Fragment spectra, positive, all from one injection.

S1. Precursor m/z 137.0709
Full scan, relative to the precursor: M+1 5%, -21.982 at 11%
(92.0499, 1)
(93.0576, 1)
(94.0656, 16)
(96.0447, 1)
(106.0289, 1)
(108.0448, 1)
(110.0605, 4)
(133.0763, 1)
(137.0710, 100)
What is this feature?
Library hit: 1-Methylnicotinamide; C7H9N2O; [M]+; NC(=O)c1ccc[n+](C)c1. Regioisomers cannot be ruled out by MS2. Compound class: Organoheterocyclic compounds > Pyridines and derivatives. Retention 9.5 min. CE 30.
Annotated peaks: 92.0499 C6H6N+ loss of CH3NO; 94.0656 C6H8N+ loss of HNCO; 96.0447 C5H6NO+ loss of C2H3N; 108.0448 C6H6NO+ loss of CH3N; 110.0605 C6H8NO+ loss of HCN; 137.0710 precursor

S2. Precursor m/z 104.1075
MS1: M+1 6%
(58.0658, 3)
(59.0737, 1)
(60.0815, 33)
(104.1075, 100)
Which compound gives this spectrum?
C5H14NO, seen as [M]+; assigned to Choline, C[N+](C)(C)CCO. Likely class: Organonitrogen compounds. Retention 9.6 min. CE 30.
Annotated peaks: 58.0658 C3H8N+ dimethyliminium; 60.0815 C3H10N+ protonated trimethylamine; 104.1075 precursor
Candidates for C5H14NO [M]+, with the chance of each: Choline, C[N+](C)(C)CCO (0.93); not listed (0.07)

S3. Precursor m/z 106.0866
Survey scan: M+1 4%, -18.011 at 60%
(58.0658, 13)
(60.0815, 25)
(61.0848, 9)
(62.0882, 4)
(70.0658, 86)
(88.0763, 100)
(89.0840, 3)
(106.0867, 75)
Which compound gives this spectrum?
C4H12NO2+; most likely C4H11NO2 as [M+H]+. No structure assigned. Retention 9.5 min. CE 30.
Annotated peaks: 58.0658 C3H8N+ loss of CH4O2; 60.0815 C3H10N+ loss of CH2O2; 70.0658 C4H8N+ loss of 2 H2O; 88.0763 C4H10NO+ loss of H2O; 106.0867 precursor
Candidates for C4H11NO2 [M+H]+, with the chance of each: Diethanolamine, OCCNCCO (0.38); not listed (0.62)

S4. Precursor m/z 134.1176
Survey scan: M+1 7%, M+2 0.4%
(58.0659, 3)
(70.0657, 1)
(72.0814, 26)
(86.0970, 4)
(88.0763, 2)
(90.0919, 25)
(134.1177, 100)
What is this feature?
Composition C6H16NO2+; not identified further. Likely class: Organonitrogen compounds. Retention 9.6 min. CE 30.
Annotated peaks: 58.0659 C3H8N+ loss of C3H8O2; 72.0814 C4H10N+ loss of C2H6O2; 86.0970 C5H12N+ loss of CH4O2; 88.0763 C4H10NO+ loss of C2H6O; 90.0919 C4H12NO+ loss of C2H4O; 134.1177 precursor
Candidates, with the chance of each: bis(2-hydroxyethyl)-dimethylazanium, C[N+](C)(CCO)CCO as [M]+ (0.46); Ethyl diethanolamine, CCN(CCO)CCO as [M+H]+ (0.03); not listed (0.51)

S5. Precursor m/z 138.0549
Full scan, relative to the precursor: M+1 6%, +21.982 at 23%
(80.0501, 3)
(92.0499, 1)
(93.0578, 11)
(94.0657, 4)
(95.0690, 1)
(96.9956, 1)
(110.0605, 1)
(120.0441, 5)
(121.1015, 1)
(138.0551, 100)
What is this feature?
C7H7NO2, seen as [M+H]+. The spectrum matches 3-Pyridylacetic acid, OC(=O)Cc1cccnc1 (MSI level 2). Compound class: Organoheterocyclic compounds / Pyridines and derivatives. Retention 9.5 min. CE 30.
Annotated peaks: 92.0499 C6H6N+ loss of CH2O2; 93.0578 C6H7N+•; 94.0657 C6H8N+ loss of CO2; 110.0605 C6H8NO+ loss of CO; 120.0441 C7H6NO+ loss of H2O; 138.0551 precursor

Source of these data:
Source: Mus musculus
MS platform: Thermo Q Exactive HF-X Orbitrap
Extract: acetonitrile/methanol/water 4/4/2
Material: Liver
Method: HILIC positive mode
Genotype: wild type
Treatment: fed (control)
This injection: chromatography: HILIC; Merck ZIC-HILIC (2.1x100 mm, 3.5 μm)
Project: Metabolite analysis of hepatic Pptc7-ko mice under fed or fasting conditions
